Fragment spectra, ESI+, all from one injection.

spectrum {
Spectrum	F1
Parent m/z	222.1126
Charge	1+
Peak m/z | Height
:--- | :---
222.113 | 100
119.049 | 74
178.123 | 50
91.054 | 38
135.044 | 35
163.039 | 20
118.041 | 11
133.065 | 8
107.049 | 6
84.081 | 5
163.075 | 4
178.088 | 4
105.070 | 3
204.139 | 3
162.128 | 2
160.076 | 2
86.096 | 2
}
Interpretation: Composition C12H16NO3+; not identified further. Retention 7.4 min.
Peaks: 222.113 = precursor; 178.123 = C11H16NO+ loss of CO2; 163.075 = C10H11O2+ loss of C2H5NO; 163.039 = C9H7O3+ loss of C3H9N; 135.044 = C8H7O2+ loss of C4H9NO; 133.065 = C9H9O+ loss of C3H7NO2; 119.049 = C8H7O+ loss of C4H9NO2; 118.041 = C8H6O+•; 107.049 = C7H7O+ loss of C5H9NO2; 105.070 = C8H9+ loss of C4H7NO3; 91.054 = C7H7+ loss of C5H9NO3; 84.081 = C5H10N+ loss of C7H6O3

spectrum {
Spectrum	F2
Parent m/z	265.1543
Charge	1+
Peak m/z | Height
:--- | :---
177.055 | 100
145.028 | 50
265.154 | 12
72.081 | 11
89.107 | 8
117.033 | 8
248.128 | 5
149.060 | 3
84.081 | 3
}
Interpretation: Neutral formula C14H20N2O3 ([M+H]+); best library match Feruloylputrescine, SMILES COc1cc(C=CC(=O)NCCCCN)ccc1O. Retention 7.4 min.
Peaks: 265.154 = precursor; 248.128 = C14H18NO3+ loss of NH3; 177.055 = C10H9O3+ feruloyl acylium; 145.028 = C9H5O2+ loss of C5H16N2O; 117.033 = C8H5O+ loss of C6H16N2O2; 89.107 = C4H13N2+ (piece *NCCCCN); 72.081 = C4H10N+ (piece *CCCCN)

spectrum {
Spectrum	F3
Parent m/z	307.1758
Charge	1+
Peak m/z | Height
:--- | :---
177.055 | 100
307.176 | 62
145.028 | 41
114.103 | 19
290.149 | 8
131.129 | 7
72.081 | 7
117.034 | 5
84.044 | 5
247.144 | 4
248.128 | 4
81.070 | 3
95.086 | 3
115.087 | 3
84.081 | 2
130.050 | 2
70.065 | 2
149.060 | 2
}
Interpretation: Feruloyl agmatine, C15H22N4O3, [M+H]+, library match (level 2). SMILES COc1cc(C=CC(=O)NCCCCN=C(N)N)ccc1O. Retention 7.5 min.
Peaks: 307.176 = precursor; 177.055 = C10H9O3+ feruloyl acylium; 145.028 = C9H5O2+ loss of C6H18N4O; 131.129 = C5H15N4+ (piece *NCCCCN=C(N)N); 114.103 = C5H12N3+ (piece *CCCCN=C(N)N); 72.081 = C4H10N+

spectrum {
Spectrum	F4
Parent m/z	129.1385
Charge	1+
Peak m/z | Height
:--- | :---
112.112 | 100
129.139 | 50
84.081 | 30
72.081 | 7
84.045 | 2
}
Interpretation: Composition C7H17N2+; not identified further. May be an in-source fragment. Retention 7.5 min.
Peaks: 129.139 = precursor; 112.112 = C7H14N+ loss of NH3; 84.081 = C5H10N+ loss of C2H7N; 72.081 = C4H10N+ loss of C3H7N

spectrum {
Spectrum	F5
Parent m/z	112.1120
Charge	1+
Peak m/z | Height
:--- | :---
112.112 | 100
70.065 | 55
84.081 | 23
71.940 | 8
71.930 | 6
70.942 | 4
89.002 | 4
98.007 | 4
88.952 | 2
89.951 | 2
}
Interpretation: Composition C7H14N+; not identified further. Retention 7.5 min.
Peaks: 112.112 = precursor; 84.081 = C5H10N+ loss of C2H4; 70.065 = C4H8N+ loss of C3H6

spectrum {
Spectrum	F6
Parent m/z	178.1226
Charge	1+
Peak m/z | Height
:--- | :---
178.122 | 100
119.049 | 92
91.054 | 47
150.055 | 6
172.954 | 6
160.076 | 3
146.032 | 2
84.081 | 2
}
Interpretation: Composition C11H16NO+; not identified further. Retention 7.6 min.
Peaks: 178.122 = precursor; 119.049 = C8H7O+ loss of C3H9N; 91.054 = C7H7+ loss of C4H9NO
Structure candidates for C11H16NO [M]+, most likely first: [(E)-2-(4-hydroxyphenyl)ethenyl]-trimethylazanium, C[N+](C)(C)C=Cc1ccc(O)cc1, p=0.12; trimethyl(phenacyl)azanium, C[N+](C)(C)CC(=O)c1ccccc1, p=0.10; trimethyl-(4-methylbenzoyl)azanium, Cc1ccc(C(=O)[N+](C)(C)C)cc1, p=0.06; (2-formylphenyl)methyl-trimethylazanium, C[N+](C)(C)Cc1ccccc1C=O, p=0.05; none of these, p=0.67

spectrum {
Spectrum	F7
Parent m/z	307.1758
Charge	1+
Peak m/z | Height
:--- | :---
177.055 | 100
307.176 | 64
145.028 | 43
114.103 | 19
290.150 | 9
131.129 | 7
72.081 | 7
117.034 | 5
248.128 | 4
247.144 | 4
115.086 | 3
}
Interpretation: [M+H]+ of Feruloyl agmatine (C15H22N4O3); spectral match. NC(N)=NCCCCNC(=O)C=Cc1ccc(O)c(OC)c1. Retention 7.6 min.
Peaks: 307.176 = precursor; 177.055 = C10H9O3+ feruloyl acylium; 145.028 = C9H5O2+ loss of C6H18N4O; 131.129 = C5H15N4+ (piece *NCCCCN=C(N)N); 114.103 = C5H12N3+ (piece *CCCCN=C(N)N); 72.081 = C4H10N+

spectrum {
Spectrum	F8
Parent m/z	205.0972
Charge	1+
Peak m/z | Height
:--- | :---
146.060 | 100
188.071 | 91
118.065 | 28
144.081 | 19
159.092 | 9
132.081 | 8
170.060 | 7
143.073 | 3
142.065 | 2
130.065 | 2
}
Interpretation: Level 2: Tryptophan | C11H12N2O2 | [M+H]+ | NC(Cc1c[nH]c2ccccc12)C(=O)O Ambiguous: O=C(O)CNCc1c[nH]c2ccccc12 fits too. Retention 7.7 min.
Peaks: 188.071 = C11H10NO2+ loss of NH3; 170.060 = C11H8NO+ loss of H2O + NH3; 159.092 = C10H11N2+ loss of CH2O2; 146.060 = C9H8NO+ loss of C2H5NO; 144.081 = C10H10N+ loss of CH3NO2; 142.065 = C10H8N+ loss of CH5NO2; 132.081 = C9H10N+ loss of C2H3NO2; 130.065 = C9H8N+ loss of C2H5NO2; 118.065 = C8H8N+ loss of C3H5NO2

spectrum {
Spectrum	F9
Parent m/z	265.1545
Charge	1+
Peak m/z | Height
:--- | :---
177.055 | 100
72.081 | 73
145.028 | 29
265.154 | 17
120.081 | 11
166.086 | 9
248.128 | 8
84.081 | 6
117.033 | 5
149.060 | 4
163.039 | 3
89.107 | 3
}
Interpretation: Tentative: Feruloylputrescine (C14H20N2O3, [M+H]+), COc1cc(C=CC(=O)NCCCCN)ccc1O, or a close isomer. Retention 7.7 min.
Peaks: 265.154 = precursor; 248.128 = C14H18NO3+ loss of NH3; 177.055 = C10H9O3+ loss of C4H12N2; 145.028 = C9H5O2+ loss of C5H16N2O; 117.033 = C8H5O+ loss of C6H16N2O2; 89.107 = C4H13N2+ loss of C10H8O3; 72.081 = C4H10N+ loss of C10H11NO3

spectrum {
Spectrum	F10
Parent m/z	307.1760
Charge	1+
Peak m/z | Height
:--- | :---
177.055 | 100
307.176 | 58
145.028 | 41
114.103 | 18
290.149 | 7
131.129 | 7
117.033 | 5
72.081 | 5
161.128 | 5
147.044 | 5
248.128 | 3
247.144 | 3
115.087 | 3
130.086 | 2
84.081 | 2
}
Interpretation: Neutral formula C15H22N4O3 ([M+H]+); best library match Feruloyl agmatine, SMILES COc1cc(C=CC(=O)NCCCCN=C(N)N)ccc1O. Retention 7.8 min.
Peaks: 307.176 = precursor; 177.055 = C10H9O3+ feruloyl acylium; 145.028 = C9H5O2+ loss of C6H18N4O; 131.129 = C5H15N4+ (piece *NCCCCN=C(N)N); 114.103 = C5H12N3+ (piece *CCCCN=C(N)N); 72.081 = C4H10N+

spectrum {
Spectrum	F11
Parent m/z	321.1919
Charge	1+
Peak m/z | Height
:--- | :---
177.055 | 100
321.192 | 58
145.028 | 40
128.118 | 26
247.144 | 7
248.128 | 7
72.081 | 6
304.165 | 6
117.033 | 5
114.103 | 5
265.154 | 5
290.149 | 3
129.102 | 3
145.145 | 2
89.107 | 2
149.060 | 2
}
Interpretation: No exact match. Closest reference: Feruloyl agmatine, COc1cc(C=CC(=O)NCCCCN=C(N)N)ccc1O ([M+H]+ 307.1765), shifted by +14.0157 (+CH2). Ion C16H25N4O3+, neutral C16H24N4O3. Treat the relationship as a lead only. Retention 7.8 min.
Peaks: 321.192 = precursor; 304.165 = C16H22N3O3+ loss of NH3; 290.149 = C15H20N3O3+ loss of CH5N; 248.128 = C14H18NO3+ loss of C2H7N3; 247.144 = C14H19N2O2+ loss of C2H6N2O; 177.055 = C10H9O3+ loss of C6H16N4; 149.060 = C9H9O2+ loss of C7H16N4O; 145.145 = C6H17N4+ loss of C10H8O3; 145.028 = C9H5O2+ loss of C7H20N4O; 129.102 = C6H13N2O+ loss of C10H12N2O2; 128.118 = C6H14N3+ loss of C10H11NO3; 117.033 = C8H5O+; 114.103 = C5H12N3+

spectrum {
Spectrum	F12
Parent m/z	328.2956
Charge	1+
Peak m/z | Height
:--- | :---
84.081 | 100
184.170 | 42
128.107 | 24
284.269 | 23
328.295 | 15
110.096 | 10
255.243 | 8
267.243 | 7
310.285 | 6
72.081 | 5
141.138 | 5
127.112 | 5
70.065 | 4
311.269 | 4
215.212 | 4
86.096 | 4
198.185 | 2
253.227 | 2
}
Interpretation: C18H38N3O2+; most likely C18H37N3O2 as [M+H]+. No structure assigned. Retention 7.8 min.
Peaks: 328.295 = precursor; 311.269 = C18H35N2O2+ loss of NH3; 310.285 = C18H36N3O+ loss of H2O; 284.269 = C16H34N3O+ loss of C2H4O; 267.243 = C16H31N2O+ loss of C2H7NO; 255.243 = C15H31N2O+ loss of C3H7NO; 215.212 = C12H27N2O+ loss of C6H11NO; 184.170 = C11H22NO+ loss of C7H16N2O; 141.138 = C8H17N2+ loss of C10H21NO2; 128.107 = C7H14NO+; 127.112 = C8H15O+; 110.096 = C7H12N+; 84.081 = C5H10N+; 72.081 = C4H10N+; 70.065 = C4H8N+

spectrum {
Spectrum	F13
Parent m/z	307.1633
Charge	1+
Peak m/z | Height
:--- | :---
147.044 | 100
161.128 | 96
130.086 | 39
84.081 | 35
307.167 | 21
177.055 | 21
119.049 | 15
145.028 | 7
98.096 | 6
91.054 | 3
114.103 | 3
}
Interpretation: C16H23N2O4+ fits the precursor and fragments; [M+H]+ of C16H22N2O4. Structure not assigned. Retention 8.0 min.
Peaks: 307.167 = precursor; 177.055 = C10H9O3+ loss of C6H14N2O; 161.128 = C7H17N2O2+ loss of C9H6O2; 147.044 = C9H7O2+ loss of C7H16N2O2; 145.028 = C9H5O2+ loss of C7H18N2O2; 130.086 = C6H12NO2+ loss of C10H11NO2; 119.049 = C8H7O+ loss of C8H16N2O3; 98.096 = C6H12N+; 84.081 = C5H10N+

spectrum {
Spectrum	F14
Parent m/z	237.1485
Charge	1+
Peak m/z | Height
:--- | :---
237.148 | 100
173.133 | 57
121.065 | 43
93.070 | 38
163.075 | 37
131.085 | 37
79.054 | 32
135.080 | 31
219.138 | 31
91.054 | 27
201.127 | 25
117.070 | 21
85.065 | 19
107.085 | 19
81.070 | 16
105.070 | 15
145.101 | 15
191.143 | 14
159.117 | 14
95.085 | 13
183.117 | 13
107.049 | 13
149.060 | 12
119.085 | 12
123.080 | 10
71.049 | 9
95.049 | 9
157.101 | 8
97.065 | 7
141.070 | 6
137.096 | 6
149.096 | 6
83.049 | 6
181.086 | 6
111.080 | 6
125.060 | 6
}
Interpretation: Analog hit: 8-[3-oxo-2-[(E)-pent-2-enyl]cyclopenten-1-yl]octanoic acid | CCC=CCC1=C(CCCCCCCC(=O)O)CCC1=O | [M+H]+ | delta -56.0626 | -C4H8. So [M+H]+ of C14H20O3. Treat the relationship as a lead only. Retention 8.2 min.
Peaks: 237.148 = precursor; 219.138 = C14H19O2+ loss of H2O; 201.127 = C14H17O+ loss of 2 H2O; 191.143 = C13H19O+ loss of CH2O2; 183.117 = C14H15+ loss of 3 H2O; 173.133 = C13H17+ loss of CH2O2 + H2O; 163.075 = C10H11O2+ loss of C4H10O; 159.117 = C12H15+ loss of C2H6O3; 157.101 = C12H13+ loss of C2H8O3; 149.096 = C10H13O+ loss of C4H8O2; 145.101 = C11H13+ loss of C3H8O3; 137.096 = C9H13O+ loss of C5H8O2; 135.080 = C9H11O+ loss of C5H10O2; 131.085 = C10H11+ loss of C4H10O3; 123.080 = C8H11O+ loss of C6H10O2; 121.065 = C8H9O+ loss of C6H12O2; 119.085 = C9H11+ loss of C5H10O3; 117.070 = C9H9+ loss of C5H12O3; 107.085 = C8H11+ loss of C6H10O3; 107.049 = C7H7O+ loss of C7H14O2; 105.070 = C8H9+ loss of C6H12O3; 97.065 = C6H9O+ loss of C8H12O2; 95.085 = C7H11+ loss of C7H10O3; 95.049 = C6H7O+ loss of C8H14O2; 93.070 = C7H9+ loss of C7H12O3; 91.054 = C7H7+ loss of C7H14O3; 81.070 = C6H9+ loss of C8H12O3; 79.054 = C6H7+ loss of C8H14O3

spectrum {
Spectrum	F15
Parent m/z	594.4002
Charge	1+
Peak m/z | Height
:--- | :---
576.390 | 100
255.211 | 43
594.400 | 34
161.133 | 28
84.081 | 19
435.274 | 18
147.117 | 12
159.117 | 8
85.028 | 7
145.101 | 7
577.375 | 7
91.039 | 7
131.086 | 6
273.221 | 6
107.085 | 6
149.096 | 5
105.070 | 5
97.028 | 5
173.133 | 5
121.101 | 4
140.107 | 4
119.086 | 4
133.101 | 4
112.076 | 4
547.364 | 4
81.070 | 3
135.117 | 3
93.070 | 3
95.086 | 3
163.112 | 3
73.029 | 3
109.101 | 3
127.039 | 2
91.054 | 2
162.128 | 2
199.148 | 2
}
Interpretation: C33H56NO8+; most likely C33H55NO8 as [M+H]+. No structure assigned. Retention 8.2 min.
Peaks: 594.400 = precursor; 577.375 = C33H53O8+ loss of NH3; 576.390 = C33H54NO7+ loss of H2O; 435.274 = C25H39O6+ loss of C8H17NO2; 273.221 = C19H29O+; 255.211 = C19H27+; 173.133 = C13H17+; 161.133 = C12H17+; 159.117 = C12H15+; 149.096 = C10H13O+; 147.117 = C11H15+; 145.101 = C11H13+; 131.086 = C10H11+; 121.101 = C9H13+; 107.085 = C8H11+; 105.070 = C8H9+; 97.028 = C5H5O2+; 91.039 = C3H7O3+; 85.028 = C4H5O2+; 84.081 = C5H10N+
Structure candidates for C33H55NO8 [M+H]+, most likely first: CC1CNC2(OC3CC4C5CCC6CC(OC7OC(CO)C(O)C(O)C7O)CCC6(C)C5CCC4(C)C3C2C)C(O)C1 (in silico), p=0.12; none of these, p=0.88

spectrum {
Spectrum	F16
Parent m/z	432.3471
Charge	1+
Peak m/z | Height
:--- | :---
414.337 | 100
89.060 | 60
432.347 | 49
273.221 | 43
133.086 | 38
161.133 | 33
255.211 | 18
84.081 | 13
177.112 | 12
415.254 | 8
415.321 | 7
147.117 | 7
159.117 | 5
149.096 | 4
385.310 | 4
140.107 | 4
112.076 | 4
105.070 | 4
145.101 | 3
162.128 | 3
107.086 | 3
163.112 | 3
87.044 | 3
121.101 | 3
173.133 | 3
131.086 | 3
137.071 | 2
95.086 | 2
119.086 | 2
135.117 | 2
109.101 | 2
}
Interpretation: C27H46NO3+; most likely C27H45NO3 as [M+H]+. No structure assigned. Retention 8.2 min.
Peaks: 432.347 = precursor; 415.321 = C27H43O3+ loss of NH3; 414.337 = C27H44NO2+ loss of H2O; 273.221 = C19H29O+ loss of C8H17NO2; 255.211 = C19H27+ loss of C8H19NO3; 161.133 = C12H17+; 159.117 = C12H15+; 149.096 = C10H13O+; 147.117 = C11H15+; 84.081 = C5H10N+

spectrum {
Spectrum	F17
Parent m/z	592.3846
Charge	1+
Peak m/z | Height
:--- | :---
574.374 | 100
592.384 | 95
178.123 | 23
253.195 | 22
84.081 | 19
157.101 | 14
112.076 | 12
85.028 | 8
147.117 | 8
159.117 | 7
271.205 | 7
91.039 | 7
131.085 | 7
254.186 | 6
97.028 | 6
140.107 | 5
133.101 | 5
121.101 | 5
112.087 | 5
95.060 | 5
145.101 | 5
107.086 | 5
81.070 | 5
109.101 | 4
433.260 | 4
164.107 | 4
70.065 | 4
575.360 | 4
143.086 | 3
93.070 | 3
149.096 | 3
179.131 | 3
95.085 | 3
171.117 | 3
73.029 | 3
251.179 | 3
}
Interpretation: C33H54NO8+; most likely C33H53NO8 as [M+H]+. No structure assigned. Likely class: Steroids and steroid derivatives. Retention 8.2 min.
Peaks: 592.384 = precursor; 574.374 = C33H52NO7+ loss of H2O; 271.205 = C19H27O+; 253.195 = C19H25+; 178.123 = C11H16NO+; 159.117 = C12H15+; 157.101 = C12H13+; 147.117 = C11H15+; 145.101 = C11H13+; 140.107 = C8H14NO+; 133.101 = C10H13+; 131.085 = C10H11+; 121.101 = C9H13+; 112.076 = C6H10NO+; 109.101 = C8H13+; 107.086 = C8H11+; 97.028 = C5H5O2+; 91.039 = C3H7O3+; 85.028 = C4H5O2+; 84.081 = C5H10N+; 81.070 = C6H9+
Structure candidates for C33H53NO8 [M+H]+, most likely first: CC1CNC2(OC3CC4C5CC=C6CC(OC7OC(CO)C(O)C(O)C7O)CCC6(C)C5CCC4(C)C3C2C)C(O)C1 (in silico), p=0.15; none of these, p=0.85

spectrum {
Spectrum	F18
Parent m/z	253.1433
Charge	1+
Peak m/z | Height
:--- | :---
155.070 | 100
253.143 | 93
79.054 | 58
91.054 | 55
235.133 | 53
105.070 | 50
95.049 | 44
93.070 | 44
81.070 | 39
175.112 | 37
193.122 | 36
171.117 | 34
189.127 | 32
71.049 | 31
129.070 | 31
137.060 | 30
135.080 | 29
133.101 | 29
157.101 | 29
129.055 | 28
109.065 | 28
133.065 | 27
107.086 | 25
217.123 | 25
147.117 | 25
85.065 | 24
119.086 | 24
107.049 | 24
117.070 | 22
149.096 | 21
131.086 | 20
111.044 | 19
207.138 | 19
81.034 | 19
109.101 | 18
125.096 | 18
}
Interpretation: Level 3: related to the [M+H-H2O]+ ion of Dihydroartemisinin, CC1CCC2C(C)C(O)OC3OC4(C)CCC1C32OO4, with -CH2 (-14.0157 Da). That gives C14H21O4+. The scaffold is a hypothesis. Retention 8.2 min.
Peaks: 253.143 = precursor; 235.133 = C14H19O3+ loss of H2O; 217.123 = C14H17O2+ loss of 2 H2O; 207.138 = C13H19O2+ loss of CH2O2; 193.122 = C12H17O2+ loss of C2H4O2; 189.127 = C13H17O+ loss of CH2O2 + H2O; 175.112 = C12H15O+ loss of C2H6O3; 171.117 = C13H15+ loss of CH6O4; 157.101 = C12H13+ loss of C2H8O4; 149.096 = C10H13O+ loss of C4H8O3; 147.117 = C11H15+ loss of C3H6O4; 137.060 = C8H9O2+ loss of C6H12O2; 135.080 = C9H11O+ loss of C5H10O3; 133.101 = C10H13+ loss of C4H8O4; 133.065 = C9H9O+ loss of C5H12O3; 131.086 = C10H11+ loss of C4H10O4; 129.070 = C10H9+ loss of C4H12O4; 125.096 = C8H13O+ loss of C6H8O3; 119.086 = C9H11+ loss of C5H10O4; 117.070 = C9H9+ loss of C5H12O4; 109.065 = C7H9O+ loss of C7H12O3; 107.086 = C8H11+ loss of C6H10O4; 107.049 = C7H7O+ loss of C7H14O3; 105.070 = C8H9+ loss of C6H12O4; 95.049 = C6H7O+ loss of C8H14O3; 93.070 = C7H9+ loss of C7H12O4; 91.054 = C7H7+ loss of C7H14O4; 85.065 = C5H9O+ loss of C9H12O3; 81.070 = C6H9+ loss of C8H12O4; 81.034 = C5H5O+ loss of C9H16O3; 79.054 = C6H7+ loss of C8H14O4; 71.049 = C4H7O+ loss of C10H14O3

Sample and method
Organism or sample type: Solanum lycopersicum
Instrument: Q Exactive
Study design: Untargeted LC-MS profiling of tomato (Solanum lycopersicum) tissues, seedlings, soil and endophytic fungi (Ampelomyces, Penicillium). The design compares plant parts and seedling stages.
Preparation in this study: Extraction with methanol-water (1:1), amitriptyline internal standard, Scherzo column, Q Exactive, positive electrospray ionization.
Sample metadata: method: Scherzo column, positive ESI, Q Exactive; extract: methanol-water (1:1); material: Seedling; time: 24h
Data set: Tomato Endophyte Positive Mode
